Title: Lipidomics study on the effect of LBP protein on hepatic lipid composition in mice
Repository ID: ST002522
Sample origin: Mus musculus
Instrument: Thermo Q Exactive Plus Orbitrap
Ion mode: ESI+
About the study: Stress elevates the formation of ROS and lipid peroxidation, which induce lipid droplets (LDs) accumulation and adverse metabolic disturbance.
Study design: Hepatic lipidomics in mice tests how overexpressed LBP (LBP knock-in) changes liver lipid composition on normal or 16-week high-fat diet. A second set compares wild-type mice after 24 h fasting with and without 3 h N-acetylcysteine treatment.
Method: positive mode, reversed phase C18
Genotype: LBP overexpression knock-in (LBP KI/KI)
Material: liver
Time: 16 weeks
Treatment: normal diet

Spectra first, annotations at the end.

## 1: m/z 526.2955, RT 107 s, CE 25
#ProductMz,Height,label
483.2426,2.7,
385.2754,100.0,
354.2798,3.9,
327.2033,2.5,
161.1343,1.6,
157.1022,1.8,
145.1012,3.5,
143.0862,1.7,
133.1013,3.6,
133.0869,2.9,
131.0864,4.2,C10H11+
121.1020,3.0,
119.0864,4.3,C9H11+
117.0708,2.1,
107.0864,3.0,
105.0707,3.3,
95.0865,4.9,C7H11+
93.0708,6.1,C7H9+
91.0552,4.8,C7H7+
89.0607,2.7,
81.0709,4.4,C6H9+
79.0552,4.5,C6H7+
## 2: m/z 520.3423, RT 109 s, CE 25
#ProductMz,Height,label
520.3422,22.6,C26H51NO7P+ (precursor)
502.3317,7.4,C26H49NO6P+ (H2O lost)
337.2745,1.2,
258.1111,1.2,
184.0742,100.0,C5H15NO4P+
125.0006,1.2,
104.1079,35.7,C5H14NO+
86.0974,3.6,
## 3: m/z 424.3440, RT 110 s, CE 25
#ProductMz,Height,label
424.3438,100.0,C25H46NO4+ (precursor)
290.0501,2.6,
239.1493,6.3,
228.9553,5.9,
226.0482,3.0,
144.1028,3.4,C7H14NO2+
133.0868,6.2,
97.1020,2.7,C7H13+
89.0604,3.9,
85.0294,46.5,C4H5O2+

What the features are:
1 (526.2955): LPE 22:6, C27H44NO7P, [M+H]+; lysophosphatidylethanolamine by its class-specific fragments. The chain is known only by its carbons and double bonds.
2 (520.3423): [M+H]+ of LPC 18:2, C26H50NO7P (rule-based lipid annotation). Double-bond position and branching are not determined.
3 (424.3440): Ion formula C25H46NO4+; adduct and structure open. Likely class: Fatty Acyls.
